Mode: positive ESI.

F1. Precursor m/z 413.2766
strong (>30%): 169.097 [C8H13N2O2+] 300.192 [C14H26N3O4+ (loss of C6H11NO)] 154.087 [C8H12NO2+] 141.102 [C7H13N2O+] 211.144 [C11H19N2O2+] 282.182 [C14H24N3O3+ (loss of C6H13NO2)] 413.276 [C20H37N4O5+ precursor]
medium (5-30%): 183.150 [C10H19N2O+] 342.239 [C17H32N3O4+ (loss of C3H5NO)] 126.092 [C7H12NO+] 245.186 [C12H25N2O3+ (loss of C8H12N2O2)] 142.086 [C7H12NO2+] 169.134 [C9H17N2O+] 120.081 257.129 229.155 [C11H21N2O3+ (loss of C9H16N2O2)] 197.129 [C10H17N2O2+] 201.139 [C13H17N2+]
Assignment: C20H37N4O5+; most likely C20H36N4O5 as [M+H]+. No structure assigned. Likely class: Polypeptides. It comes off at 2.9 min.

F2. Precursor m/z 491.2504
strong (>30%): 344.182 [C15H26N3O6+ (loss of C9H9NO)] 227.103 [C10H15N2O4+] 217.134 [C13H17N2O+] 245.129 [C14H17N2O2+] 229.119 [C10H17N2O4+] 378.203 [C19H28N3O5+ (loss of C5H7NO2)] 491.250 [C24H35N4O7+ precursor]
medium (5-30%): 261.124 [C14H17N2O3+] 374.172 [C19H24N3O5+ (loss of C5H11NO2)] 120.081 211.144 [C11H19N2O2+] 136.076 [C8H10NO+] 183.149 [C10H19N2O+] 233.129 [C13H17N2O2+] 199.108 [C9H15N2O3+] 183.113 [C9H15N2O2+] 281.150 [C14H21N2O4+] 345.186
Assignment: C24H35N4O7+; most likely C24H34N4O7 as [M+H]+. No structure assigned. It comes off at 2.9 min.

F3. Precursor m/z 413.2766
strong (>30%): 300.192 [C14H26N3O4+ (loss of C6H11NO)] 169.097 [C8H13N2O2+] 211.144 [C11H19N2O2+] 183.149 [C10H19N2O+] 413.276 [C20H37N4O5+ precursor]
medium (5-30%): 282.182 [C14H24N3O3+ (loss of C6H13NO2)] 120.081 141.102 [C7H13N2O+] 203.139 [C9H19N2O3+] 110.072 [C5H8N3+] 132.102 [C6H14NO2+] 301.196 129.102 189.123 [C8H17N2O3+] 229.155 [C11H21N2O3+ (loss of C9H16N2O2)] 116.071 [C5H10NO2+] 197.129 [C10H17N2O2+] 210.124 [C10H16N3O2+]
Assignment: C20H37N4O5+; most likely C20H36N4O5 as [M+H]+. No structure assigned. Likely class: Polypeptides. It comes off at 3.0 min.

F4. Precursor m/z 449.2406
strong (>30%): 302.171 [C13H24N3O5+ (loss of C9H9NO)]
medium (5-30%): 233.129 [C13H17N2O2+] 449.240 [C22H33N4O6+ precursor] 261.124 [C14H17N2O3+ (loss of C8H16N2O3)] 171.077 [C7H11N2O3+] 120.081 189.124 [C8H17N2O3+] 303.175
weak (<5%): 318.145 [C16H20N3O4+ (loss of C6H13NO2)] 335.180 169.097 257.165 143.082 284.161 336.156 143.118 431.265 183.149
Assignment: C22H33N4O6+; most likely C22H32N4O6 as [M+H]+. No structure assigned. Likely class: Carboxylic acids and derivatives. It comes off at 3.0 min.

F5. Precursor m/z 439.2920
strong (>30%): 326.208 [C16H28N3O4+ (loss of C6H11NO)] 211.144 [C11H19N2O2+] 183.149 [C10H19N2O+] 229.155 [C11H21N2O3+]
medium (5-30%): 327.211 439.292 [C22H39N4O5+ precursor] 126.055 [C6H8NO2+]
weak (<5%): 212.148 184.153 230.159 195.113
Assignment: C22H39N4O5+; most likely C22H38N4O5 as [M+H]+. No structure assigned. Likely class: Polypeptides. It comes off at 3.0 min.
Structure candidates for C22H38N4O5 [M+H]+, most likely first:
- CC(C)CC(N)C(=O)N1CCCC1C(=O)N1CCCC1C(=O)NC(CC(C)C)C(=O)O, p=0.09
- CCC(C)C(N)C(=O)N1CCCC1C(=O)N1CCCC1C(=O)NC(CC(C)C)C(=O)O (in silico), p=0.07
- CCC(C)C(NC(=O)C1CCCN1C(=O)C1CCCN1C(=O)C(N)CC(C)C)C(=O)O (in silico), p=0.04
- CCC(C)C(N)C(=O)N1CCCC1C(=O)N1CCCC1C(=O)NC(C(=O)O)C(C)CC (in silico), p=0.04
- none of these, p=0.76

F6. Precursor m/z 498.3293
strong (>30%): 211.144 [C11H19N2O2+] 183.149 [C10H19N2O+] 310.213 [C16H28N3O3+ (loss of C8H16N2O3)] 385.245 [C18H33N4O5+ (loss of C6H11NO)] 324.229 [C17H30N3O3+ (loss of C7H14N2O3)]
medium (5-30%): 498.330 [C24H44N5O6+ precursor] 395.302 [C21H39N4O3+ (loss of C3H5NO3)] 197.129 [C10H17N2O2+] 423.297 [C22H39N4O4+ (loss of C2H5NO2)] 169.134 [C9H17N2O+] 120.081 129.102 282.145 [C13H20N3O4+] 254.150 [C12H20N3O3+] 326.208 [C16H28N3O4+ (loss of C8H16N2O2)] 213.160 [C11H21N2O2+] 185.165 [C10H21N2O+] 229.156 [C11H21N2O3+]
Assignment: C24H44N5O6+; most likely C24H43N5O6 as [M+H]+. No structure assigned. Likely class: Polypeptides. It comes off at 3.0 min.

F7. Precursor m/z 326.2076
strong (>30%): 229.155 [C11H21N2O3+ (loss of C5H7NO)] 326.208 [C16H28N3O4+ precursor]
medium (5-30%): 229.119 [C10H17N2O4+ (loss of C6H11N)] 116.071 [C5H10NO2+] 126.055 [C6H8NO2+] 183.113 [C9H15N2O2+ (loss of C7H13NO2)] 195.113 [C10H15N2O2+ (loss of C6H13NO2)] 120.081 136.076 [C8H10NO+ (loss of C8H18N2O3)] 183.150 [C10H19N2O+ (loss of C6H9NO3)] 230.159 283.166 [C14H23N2O4+ (loss of C2H5N)] 309.145 213.124 [C10H17N2O3+ (loss of C6H11NO)]
weak (<5%): 110.071 [C5H8N3+] 130.065 [C9H8N+ (loss of C7H20N2O4)] 129.102 167.118
Assignment: C16H28N3O4+; most likely C16H27N3O4 as [M+H]+. No structure assigned. Likely class: Polypeptides. It comes off at 3.0 min.

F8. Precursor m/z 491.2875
strong (>30%): 261.124 [C14H17N2O3+] 392.219 [C20H30N3O5+ (loss of C5H9NO)] 197.129 [C10H17N2O2+] 233.129 [C13H17N2O2+] 136.076 [C8H10NO+] 169.134 [C9H17N2O+] 295.166 [C15H23N2O4+ (loss of C10H16N2O2)] 491.288 [C25H39N4O6+ precursor] 378.203 [C19H28N3O5+ (loss of C6H11NO)]
medium (5-30%): 211.144 [C11H19N2O2+] 183.149 [C10H19N2O+] 263.139 [C14H19N2O3+] 360.193 [C19H26N3O4+ (loss of C6H13NO2)] 120.081 344.182 [C15H26N3O6+ (loss of C10H13N)] 217.134 [C13H17N2O+] 245.129 [C14H17N2O2+] 227.103 [C10H15N2O4+]
Assignment: C25H39N4O6+; most likely C25H38N4O6 as [M+H]+. No structure assigned. It comes off at 3.0 min.

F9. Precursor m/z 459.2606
strong (>30%): 360.193 [C19H26N3O4+ (loss of C5H9NO)] 169.134 [C9H17N2O+] 197.129 [C10H17N2O2+] 263.140 [C14H19N2O3+ (loss of C10H16N2O2)]
medium (5-30%): 361.196 229.101 [C18H13+] 459.261 [C24H35N4O5+ precursor] 126.055 [C6H8NO2+]
weak (<5%): 201.106 104.053 264.143 170.137 201.123 198.132 120.081 229.118 328.169 300.192
Assignment: C24H35N4O5+; most likely C24H34N4O5 as [M+H]+. No structure assigned. Likely class: Polypeptides. It comes off at 3.0 min.
Structure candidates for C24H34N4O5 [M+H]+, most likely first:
- CC(C)C(N)C(=O)N1CCCC1C(=O)N1CCCC1C(=O)NC(Cc1ccccc1)C(=O)O (in silico), p=0.23
- none of these, p=0.77

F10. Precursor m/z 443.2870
strong (>30%): 330.203 [C15H28N3O5+ (loss of C6H11NO)] 183.149 [C10H19N2O+] 199.108 [C9H15N2O3+] 211.144 [C11H19N2O2+] 215.139 [C10H19N2O3+] 233.150 [C10H21N2O4+] 443.287 [C21H39N4O6+ precursor] 312.192 [C15H26N3O4+ (loss of C6H13NO2)]
medium (5-30%): 132.102 [C6H14NO2+] 184.153 171.113 [C8H15N2O2+] 229.155 [C11H21N2O3+] 331.206 212.148 120.081 243.134 [C11H19N2O4+] 425.276 [C21H37N4O5+ (loss of H2O)] 356.218 [C17H30N3O5+ (loss of C4H9NO)]
Assignment: C21H39N4O6+; most likely C21H38N4O6 as [M+H]+. No structure assigned. Likely class: Polypeptides. It comes off at 3.0 min.

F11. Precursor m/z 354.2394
strong (>30%): 167.155 [C10H19N2+ (loss of C8H13NO4)] 223.144 [C12H19N2O2+ (loss of C6H13NO2)] 195.149 [C11H19N2O+ (loss of C7H13NO3)] 257.186 [C13H25N2O3+ (loss of C5H7NO)]
medium (5-30%): 354.239 [C18H32N3O4+ precursor] 201.124 [C9H17N2O3+ (loss of C9H15NO)] 224.148 168.158
weak (<5%): 196.153 258.190 229.155 155.118
Assignment: C18H32N3O4+; most likely C18H31N3O4 as [M+H]+. No structure assigned. Likely class: Carboxylic acids and derivatives. It comes off at 3.0 min.

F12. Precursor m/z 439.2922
strong (>30%): 326.208 [C16H28N3O4+ (loss of C6H11NO)] 211.144 [C11H19N2O2+] 183.149 [C10H19N2O+] 229.155 [C11H21N2O3+]
medium (5-30%): 327.211 439.292 [C22H39N4O5+ precursor] 126.055 [C6H8NO2+] 116.071 [C5H10NO2+]
weak (<5%): 212.148 230.159 184.153 324.229 195.113
Assignment: C22H39N4O5+; most likely C22H38N4O5 as [M+H]+. No structure assigned. Likely class: Polypeptides. It comes off at 3.1 min.
Structure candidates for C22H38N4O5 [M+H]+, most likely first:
- CC(C)CC(N)C(=O)N1CCCC1C(=O)N1CCCC1C(=O)NC(CC(C)C)C(=O)O, p=0.09
- CCC(C)C(N)C(=O)N1CCCC1C(=O)N1CCCC1C(=O)NC(CC(C)C)C(=O)O (in silico), p=0.07
- CCC(C)C(NC(=O)C1CCCN1C(=O)C1CCCN1C(=O)C(N)CC(C)C)C(=O)O (in silico), p=0.04
- CCC(C)C(N)C(=O)N1CCCC1C(=O)N1CCCC1C(=O)NC(C(=O)O)C(C)CC (in silico), p=0.04
- none of these, p=0.76

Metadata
Organism or sample type: Pseudomonas sp. OV286
Instrument: Q Exactive
Extract: methanol-water (1:1)
Strain: Pseudomonas sp. OV286
Medium: R2A
Method: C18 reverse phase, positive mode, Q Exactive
Material: culture supernatant
Dataset: Populus trees 153 microbial isolates
Keywords: Populus tree, Plant-microbiome
